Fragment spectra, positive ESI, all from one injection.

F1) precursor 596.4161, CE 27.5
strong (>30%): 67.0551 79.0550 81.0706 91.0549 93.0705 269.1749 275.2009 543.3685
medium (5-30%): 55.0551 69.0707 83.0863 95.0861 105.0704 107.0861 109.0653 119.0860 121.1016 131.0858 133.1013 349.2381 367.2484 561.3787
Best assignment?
Ion C33H58NO8+, likely [M+NH4]+ of C33H54O8; structure open. Estimated probability 0.97.

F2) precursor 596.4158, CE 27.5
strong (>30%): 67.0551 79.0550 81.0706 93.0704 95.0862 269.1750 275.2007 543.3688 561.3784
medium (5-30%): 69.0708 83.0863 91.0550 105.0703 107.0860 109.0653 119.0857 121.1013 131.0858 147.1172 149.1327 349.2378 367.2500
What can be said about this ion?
Ion C33H58NO8+, likely [M+NH4]+ of C33H54O8; structure open. Estimated probability 0.97.

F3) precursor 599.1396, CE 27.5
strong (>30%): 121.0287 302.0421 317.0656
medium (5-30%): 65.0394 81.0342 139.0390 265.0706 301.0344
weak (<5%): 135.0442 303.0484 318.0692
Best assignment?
Ion formula C29H27O14+; adduct and structure open. Class: Flavonoids. Estimated probability 1.00.

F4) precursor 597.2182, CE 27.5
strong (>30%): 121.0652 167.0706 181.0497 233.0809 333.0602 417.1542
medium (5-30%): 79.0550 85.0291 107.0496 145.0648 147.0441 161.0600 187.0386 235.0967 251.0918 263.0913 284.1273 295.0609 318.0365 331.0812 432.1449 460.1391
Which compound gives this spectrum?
Ion C28H37O14+, likely [M+H]+ of C28H36O14; structure open. Class: Lignan glycosides. Estimated probability 0.99.
Ranked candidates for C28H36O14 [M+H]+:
0.06 COc1cc(C2OCC3(OC4OC(CO)C(O)C(O)C4O)C(c4cc(OC)c(O)c(OC)c4)OCC23)cc(OC)c1O
0.05 COc1cc(C2OC(OC3OC(CO)C(O)C(O)C3O)C3C(c4cc(OC)c(O)c(OC)c4)OCC23)cc(OC)c1O (in silico)
0.05 COc1cc(C2(O)OCC3C(c4cc(OC)c(OC5OC(CO)C(O)C(O)C5O)c(OC)c4)OCC32)cc(OC)c1O
0.03 COc1cc(C2OCC(C(=O)c3c(OC)cc(OC4OC(CO)C(O)C(O)C4O)cc3OC)C2CO)cc(OC)c1O
0.03 COc1cc(C2OCC3C2COC3(O)c2cc(OC)c(OC3OC(CO)C(O)C(O)C3O)c(OC)c2)cc(OC)c1O (in silico)
0.78 something else

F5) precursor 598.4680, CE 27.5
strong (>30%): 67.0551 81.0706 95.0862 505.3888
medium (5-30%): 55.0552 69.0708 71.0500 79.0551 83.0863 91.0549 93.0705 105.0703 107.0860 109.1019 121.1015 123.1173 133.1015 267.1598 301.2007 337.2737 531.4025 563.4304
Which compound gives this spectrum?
Ion C34H64NO7+, likely [M+NH4]+ of C34H60O7; structure open. Estimated probability 0.97.

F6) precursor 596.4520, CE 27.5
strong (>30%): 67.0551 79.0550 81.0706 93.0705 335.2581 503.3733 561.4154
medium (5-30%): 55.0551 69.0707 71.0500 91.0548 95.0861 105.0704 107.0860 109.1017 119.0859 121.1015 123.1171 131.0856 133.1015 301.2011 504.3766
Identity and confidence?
Ion C34H62NO7+, likely [M+NH4]+ of C34H58O7; structure open. Estimated probability 0.91.

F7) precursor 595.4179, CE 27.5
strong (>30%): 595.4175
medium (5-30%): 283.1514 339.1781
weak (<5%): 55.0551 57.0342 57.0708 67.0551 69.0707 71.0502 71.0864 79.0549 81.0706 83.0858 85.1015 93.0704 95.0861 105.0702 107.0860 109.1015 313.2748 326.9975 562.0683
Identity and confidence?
Ion C32H60NaO8+, likely [M+Na]+ of C32H60O8; structure open. Class: Glycerolipids. Estimated probability 0.97.

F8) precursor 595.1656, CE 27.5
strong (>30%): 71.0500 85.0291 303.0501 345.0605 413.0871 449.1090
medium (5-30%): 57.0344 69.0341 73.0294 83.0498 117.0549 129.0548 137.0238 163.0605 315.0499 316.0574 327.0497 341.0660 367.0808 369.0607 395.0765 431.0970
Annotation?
Ion formula C27H31O15+; adduct and structure open. Class: Flavonoids. Estimated probability 1.00.

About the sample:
Study organism: Persicaria chinensis
Instrument: Q Exactive
Study: Reference metabolome of Persicaria chinensis, several tissues, redundant spectra removed
